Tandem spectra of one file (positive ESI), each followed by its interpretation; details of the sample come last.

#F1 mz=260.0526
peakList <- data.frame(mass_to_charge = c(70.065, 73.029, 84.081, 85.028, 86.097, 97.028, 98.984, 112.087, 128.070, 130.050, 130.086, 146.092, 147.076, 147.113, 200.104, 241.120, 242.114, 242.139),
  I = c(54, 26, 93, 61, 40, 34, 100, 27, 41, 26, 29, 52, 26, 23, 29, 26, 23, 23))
Likely formula C8H15NO6 ([M+K]+, ion C8H15KNO6+). Another ion of the same compound would help confirm this. It comes off at 0.3 min.
Assigned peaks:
130.086 = C6H12NO2+
130.050 = C5H8NO3+
128.070 = C6H10NO2+
98.984 = C2H4KO2+
97.028 = C5H5O2+
86.097 = C5H12N+
85.028 = C4H5O2+
84.081 = C5H10N+
73.029 = C3H5O2+
70.065 = C4H8N+

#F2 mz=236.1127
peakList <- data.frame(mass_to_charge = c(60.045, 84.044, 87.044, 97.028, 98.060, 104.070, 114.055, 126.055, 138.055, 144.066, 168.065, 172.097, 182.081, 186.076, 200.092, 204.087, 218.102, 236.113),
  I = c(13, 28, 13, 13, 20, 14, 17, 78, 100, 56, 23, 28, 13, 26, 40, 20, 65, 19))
Likely formula C9H17NO6 ([M+H]+, ion C9H18NO6+). It comes off at 0.3 min.
Assigned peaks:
236.113 = precursor
218.102 = C9H16NO5+ loss of H2O
204.087 = C8H14NO5+ loss of CH4O
200.092 = C9H14NO4+ loss of 2 H2O
186.076 = C8H12NO4+ loss of CH6O2
182.081 = C9H12NO3+ loss of 3 H2O
172.097 = C8H14NO3+ loss of CH2O2 + H2O
168.065 = C8H10NO3+ loss of CH8O3
144.066 = C6H10NO3+ loss of C3H8O3
138.055 = C7H8NO2+ loss of C2H10O4
126.055 = C6H8NO2+
114.055 = C5H8NO2+
104.070 = C4H10NO2+
98.060 = C5H8NO+
97.028 = C5H5O2+
87.044 = C4H7O2+
84.044 = C4H6NO+
60.045 = C2H6NO+

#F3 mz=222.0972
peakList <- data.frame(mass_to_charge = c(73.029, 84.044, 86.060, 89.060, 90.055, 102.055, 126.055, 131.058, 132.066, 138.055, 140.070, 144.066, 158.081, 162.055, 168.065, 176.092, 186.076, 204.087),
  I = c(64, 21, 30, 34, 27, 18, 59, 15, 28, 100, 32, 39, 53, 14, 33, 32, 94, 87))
Likely formula C8H15NO6 ([M+H]+, ion C8H16NO6+). Likely class: Organooxygen compounds. It comes off at 0.3 min.
Assigned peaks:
204.087 = C8H14NO5+ loss of H2O
186.076 = C8H12NO4+ loss of 2 H2O
176.092 = C7H14NO4+ loss of CH2O2
168.065 = C8H10NO3+ loss of 3 H2O
158.081 = C7H12NO3+ loss of CH2O2 + H2O
144.066 = C6H10NO3+ loss of C2H6O3
140.070 = C7H10NO2+ loss of CH6O4
138.055 = C7H8NO2+ loss of CH8O4
132.066 = C5H10NO3+ loss of C3H6O3
126.055 = C6H8NO2+ loss of C2H8O4
102.055 = C4H8NO2+
90.055 = C3H8NO2+
89.060 = C4H9O2+
86.060 = C4H8NO+
84.044 = C4H6NO+
73.029 = C3H5O2+
Ranked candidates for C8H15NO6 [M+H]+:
N-Acetyl-D-Mannosamine, CC(=O)NC(C=O)C(O)C(O)C(O)CO 0.11
N-acetylglucosamine, CC(=O)NC1C(O)OC(CO)C(O)C1O 0.10
CN(C=O)C1C(O)OC(CO)C(O)C1O 0.04
something else 0.75

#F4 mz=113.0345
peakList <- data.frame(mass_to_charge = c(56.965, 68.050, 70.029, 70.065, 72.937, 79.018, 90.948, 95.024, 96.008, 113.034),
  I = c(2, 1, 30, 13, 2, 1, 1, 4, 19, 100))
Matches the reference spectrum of Uracil. Formula C4H4N2O2, ion [M+H]+, structure O=c1cc[nH]c(=O)[nH]1. It comes off at 0.3 min.
Assigned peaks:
113.034 = precursor
96.008 = C4H2NO2+ loss of NH3
95.024 = C4H3N2O+ loss of H2O
70.029 = C3H4NO+ loss of HNCO

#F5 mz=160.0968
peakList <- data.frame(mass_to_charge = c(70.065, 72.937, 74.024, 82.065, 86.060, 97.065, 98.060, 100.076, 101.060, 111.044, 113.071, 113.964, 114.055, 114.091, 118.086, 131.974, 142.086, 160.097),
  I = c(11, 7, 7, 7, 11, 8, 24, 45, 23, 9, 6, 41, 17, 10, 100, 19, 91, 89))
Likely formula C7H13NO3 ([M+H]+, ion C7H14NO3+). It comes off at 0.4 min.
Assigned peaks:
160.097 = precursor
142.086 = C7H12NO2+ loss of H2O
118.086 = C5H12NO2+ loss of C2H2O
114.091 = C6H12NO+ loss of CH2O2
114.055 = C5H8NO2+ loss of C2H6O
111.044 = C6H7O2+ loss of CH7NO
101.060 = C5H9O2+ loss of C2H5NO
100.076 = C5H10NO+ loss of C2H4O2
98.060 = C5H8NO+ loss of C2H6O2
97.065 = C6H9O+ loss of CH5NO2
86.060 = C4H8NO+ loss of C3H6O2
82.065 = C5H8N+ loss of C2H6O3
74.024 = C2H4NO2+ loss of C5H10O
70.065 = C4H8N+ loss of C3H6O3

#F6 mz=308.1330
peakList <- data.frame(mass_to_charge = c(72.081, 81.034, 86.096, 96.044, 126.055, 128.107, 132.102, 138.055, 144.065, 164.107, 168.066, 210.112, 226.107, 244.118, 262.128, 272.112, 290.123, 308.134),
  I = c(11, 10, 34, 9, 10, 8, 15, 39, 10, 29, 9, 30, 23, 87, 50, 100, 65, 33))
Likely formula C12H21NO8 ([M+H]+, ion C12H22NO8+). It comes off at 0.4 min.
Assigned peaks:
308.134 = precursor
290.123 = C12H20NO7+ loss of H2O
272.112 = C12H18NO6+ loss of 2 H2O
262.128 = C11H20NO6+ loss of CH2O2
244.118 = C11H18NO5+ loss of CH2O2 + H2O
226.107 = C11H16NO4+ loss of CH6O4
210.112 = C11H16NO3+ loss of CH6O5
168.066 = C8H10NO3+
164.107 = C10H14NO+
144.065 = C6H10NO3+
138.055 = C7H8NO2+
132.102 = C6H14NO2+
128.107 = C7H14NO+
126.055 = C6H8NO2+
96.044 = C5H6NO+
86.096 = C5H12N+
81.034 = C5H5O+
72.081 = C4H10N+
Ranked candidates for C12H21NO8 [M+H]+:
CC(C)CC(NC(=O)C1OC(O)C(O)C(O)C1O)C(=O)O (in silico) 0.10
something else 0.90

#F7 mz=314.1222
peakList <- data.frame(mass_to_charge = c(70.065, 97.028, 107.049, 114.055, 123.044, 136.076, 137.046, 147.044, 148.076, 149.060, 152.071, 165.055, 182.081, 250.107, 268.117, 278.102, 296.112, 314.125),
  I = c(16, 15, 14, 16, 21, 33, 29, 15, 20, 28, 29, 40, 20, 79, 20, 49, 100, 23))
Likely formula C14H19NO7 ([M+H]+, ion C14H20NO7+). It comes off at 0.4 min.
Assigned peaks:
314.125 = precursor
296.112 = C14H18NO6+ loss of H2O
278.102 = C14H16NO5+ loss of 2 H2O
268.117 = C13H18NO5+ loss of CH2O2
250.107 = C13H16NO4+ loss of CH2O2 + H2O
182.081 = C9H12NO3+
165.055 = C9H9O3+
152.071 = C8H10NO2+
149.060 = C9H9O2+
148.076 = C9H10NO+
147.044 = C9H7O2+
136.076 = C8H10NO+
123.044 = C7H7O2+
114.055 = C5H8NO2+
107.049 = C7H7O+
97.028 = C5H5O2+
70.065 = C4H8N+
Ranked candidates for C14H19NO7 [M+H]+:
O=C(O)C(Cc1ccc(O)cc1)NCC1(O)OCC(O)C1O (in silico) 0.13
O=C(O)C(Cc1ccc(O)cc1)NCC(=O)C(O)C(O)CO (in silico) 0.06
something else 0.81

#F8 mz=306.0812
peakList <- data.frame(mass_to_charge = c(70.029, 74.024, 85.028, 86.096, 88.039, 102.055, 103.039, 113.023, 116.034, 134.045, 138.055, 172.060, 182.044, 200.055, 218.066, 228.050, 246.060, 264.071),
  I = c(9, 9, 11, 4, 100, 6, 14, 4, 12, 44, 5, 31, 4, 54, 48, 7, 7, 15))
The ion is C11H16NO9+. It comes off at 0.5 min.
Assigned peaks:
264.071 = C9H14NO8+ loss of C2H2O
246.060 = C9H12NO7+ loss of C2H4O2
228.050 = C9H10NO6+ loss of C2H6O3
218.066 = C8H12NO6+ loss of C3H4O3
200.055 = C8H10NO5+
182.044 = C8H8NO4+
172.060 = C7H10NO4+
138.055 = C7H8NO2+
134.045 = C4H8NO4+
116.034 = C4H6NO3+
113.023 = C5H5O3+
103.039 = C4H7O3+
102.055 = C4H8NO2+
88.039 = C3H6NO2+
85.028 = C4H5O2+
74.024 = C2H4NO2+
70.029 = C3H4NO+

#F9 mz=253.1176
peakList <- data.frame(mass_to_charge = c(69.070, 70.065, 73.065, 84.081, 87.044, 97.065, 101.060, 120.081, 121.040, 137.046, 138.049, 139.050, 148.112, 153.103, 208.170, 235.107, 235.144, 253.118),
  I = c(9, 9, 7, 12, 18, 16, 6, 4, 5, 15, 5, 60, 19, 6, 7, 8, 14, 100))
Likely formula C12H16N2O4 ([M+H]+, ion C12H17N2O4+). It comes off at 0.5 min.
Assigned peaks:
253.118 = precursor
235.107 = C12H15N2O3+ loss of H2O
153.103 = C8H13N2O+
148.112 = C10H14N+
139.050 = C6H7N2O2+
121.040 = C6H5N2O+
120.081 = C8H10N+
101.060 = C5H9O2+
97.065 = C6H9O+
87.044 = C4H7O2+
84.081 = C5H10N+
73.065 = C4H9O+
70.065 = C4H8N+
69.070 = C5H9+

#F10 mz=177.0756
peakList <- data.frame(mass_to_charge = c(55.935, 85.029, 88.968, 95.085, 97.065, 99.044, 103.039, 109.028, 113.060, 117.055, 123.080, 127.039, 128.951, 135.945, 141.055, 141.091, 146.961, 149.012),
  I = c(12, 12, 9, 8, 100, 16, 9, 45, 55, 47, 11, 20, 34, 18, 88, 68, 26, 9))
Likely formula C7H12O5 ([M+H]+, ion C7H13O5+). It comes off at 0.7 min.
Assigned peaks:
141.055 = C7H9O3+ loss of 2 H2O
127.039 = C6H7O3+ loss of CH6O2
117.055 = C5H9O3+ loss of C2H4O2
113.060 = C6H9O2+ loss of CH2O2 + H2O
109.028 = C6H5O2+ loss of CH8O3
103.039 = C4H7O3+ loss of C3H6O2
99.044 = C5H7O2+ loss of C2H6O3
97.065 = C6H9O+ loss of CH4O4
85.029 = C4H5O2+ loss of C3H8O3
Ranked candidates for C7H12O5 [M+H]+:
3-Hydroxy-5-methoxy-3-methyl-5-oxopentanoic acid, COC(=O)CC(C)(O)CC(=O)O 0.32
something else 0.68

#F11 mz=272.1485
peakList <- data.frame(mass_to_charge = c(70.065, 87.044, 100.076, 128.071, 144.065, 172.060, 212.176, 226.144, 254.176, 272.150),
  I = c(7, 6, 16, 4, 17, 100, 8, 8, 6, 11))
The ion is C13H22NO5+. It comes off at 1.1 min.
Assigned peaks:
272.150 = precursor
226.144 = C12H20NO3+ loss of CH2O2
172.060 = C7H10NO4+
144.065 = C6H10NO3+
128.071 = C6H10NO2+
100.076 = C5H10NO+
87.044 = C4H7O2+
70.065 = C4H8N+

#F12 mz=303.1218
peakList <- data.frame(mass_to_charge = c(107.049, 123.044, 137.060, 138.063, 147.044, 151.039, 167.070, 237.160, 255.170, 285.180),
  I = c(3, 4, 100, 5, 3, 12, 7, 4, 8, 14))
Likely formula C17H18O5 ([M+H]+, ion C17H19O5+). It comes off at 1.3 min.
Assigned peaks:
167.070 = C9H11O3+
151.039 = C8H7O3+
137.060 = C8H9O2+
123.044 = C7H7O2+

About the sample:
Source given for the study: environmental samples
Mass spectrometer: Q Exactive
Preparation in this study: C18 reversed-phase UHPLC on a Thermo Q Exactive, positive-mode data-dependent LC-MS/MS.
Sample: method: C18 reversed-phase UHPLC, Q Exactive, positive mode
Dataset: EMP 500 Metabolomics
Repository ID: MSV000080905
